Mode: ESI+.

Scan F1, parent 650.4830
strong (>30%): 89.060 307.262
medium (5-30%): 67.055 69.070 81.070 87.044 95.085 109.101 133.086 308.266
Ion C34H68NO10+, likely [M+NH4]+ of C34H64O10; structure open. Class: Fatty Acyls. Confidence 0.92. Retention time: 7.6 min.
Peaks:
  67.055 C5H7+
  69.070 C5H9+
  81.070 C6H9+
  87.044 C4H7O2+
  95.085 C7H11+
  109.101 C8H13+
  307.262 C20H35O2+
Possible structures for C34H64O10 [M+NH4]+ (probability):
  CCCCCC=CCC=CCCCCCCCC(=O)OCCOCCOCCOCCOCCOCCOCCOCCO (in silico): 19%
  none of these: 81%

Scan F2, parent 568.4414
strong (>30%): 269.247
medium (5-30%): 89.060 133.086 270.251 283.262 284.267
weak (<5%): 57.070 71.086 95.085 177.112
Ion C29H62NO9+, likely [M+NH4]+ of C29H58O9; structure open. Confidence 0.98. Retention time: 7.6 min.
Peaks:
  57.070 C4H9+
  89.060 C4H9O2+
  269.247 C17H33O2+
  283.262 C18H35O2+
Possible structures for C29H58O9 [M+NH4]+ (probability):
  CCCCCCCCCCCCCCC(=O)OCCOCCOCCOCCOCCOCCOCCO (in silico): 16%
  none of these: 84%

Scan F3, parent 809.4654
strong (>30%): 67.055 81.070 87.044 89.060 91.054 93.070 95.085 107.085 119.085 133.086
C43H69O14+ fits the precursor and fragments; [M+H]+ of C43H68O14. Structure not assigned. Retention time: 7.9 min.
Peaks:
  67.055 C5H7+
  81.070 C6H9+
  87.044 C4H7O2+
  89.060 C4H9O2+
  91.054 C7H7+
  93.070 C7H9+
  95.085 C7H11+
  107.085 C8H11+
  119.085 C9H11+

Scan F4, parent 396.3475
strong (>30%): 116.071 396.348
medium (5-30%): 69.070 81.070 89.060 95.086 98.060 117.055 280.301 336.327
The ion is C24H46NO3+. Confidence 0.96. Retention time: 8.0 min.
Peaks:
  69.070 C5H9+
  81.070 C6H9+
  95.086 C7H11+
  98.060 C5H8NO+
  116.071 C5H10NO2+
  117.055 C5H9O3+
  280.301 C19H38N+
  336.327 C22H42NO+ (loss of C2H4O2)
  396.348 precursor

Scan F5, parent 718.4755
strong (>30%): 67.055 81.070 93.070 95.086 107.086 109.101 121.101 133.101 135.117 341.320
Best formula C37H64O12 as [M+NH4]+; not identified further. Retention time: 8.0 min.
Peaks:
  67.055 C5H7+
  81.070 C6H9+
  93.070 C7H9+
  95.086 C7H11+
  107.086 C8H11+
  109.101 C8H13+
  121.101 C9H13+
  135.117 C10H15+
  341.320 C25H41+

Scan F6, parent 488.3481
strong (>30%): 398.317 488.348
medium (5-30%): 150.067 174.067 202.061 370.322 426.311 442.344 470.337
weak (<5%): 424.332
The ion is C28H46N3O4+. Confidence 0.91. Retention time: 8.2 min.
Peaks:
  150.067 C7H8N3O+
  174.067 C9H8N3O+
  202.061 C10H8N3O2+
  370.322 C24H40N3+
  398.317 C25H40N3O+ (loss of C3H6O3)
  424.332 C27H42N3O+ (loss of CH2O2 + H2O)
  426.311 C26H40N3O2+ (loss of C2H6O2)
  442.344 C27H44N3O2+ (loss of CH2O2)
  470.337 C28H44N3O3+ (loss of H2O)
  488.348 precursor

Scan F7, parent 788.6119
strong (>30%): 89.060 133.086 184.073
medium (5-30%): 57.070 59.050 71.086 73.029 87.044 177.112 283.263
Fragments are those of a phosphatidylcholine. Mass fits PC 36:1, C44H86NO8P, as [M+H]+. Retention time: 8.2 min.
Peaks:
  57.070 C4H9+
  59.050 C3H7O+
  71.086 C5H11+
  73.029 C3H5O2+
  87.044 C4H7O2+
  184.073 C5H15NO4P+
  283.263 C18H35O2+

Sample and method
Species: Homo sapiens
Mass spectrometer: Q Exactive
Study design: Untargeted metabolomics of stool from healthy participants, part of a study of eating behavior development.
Extract: ethanol-water (9:1)
Clinical group: healthy
Method: C18 RP-UHPLC, Q Exactive, positive mode
Material: stool
Study: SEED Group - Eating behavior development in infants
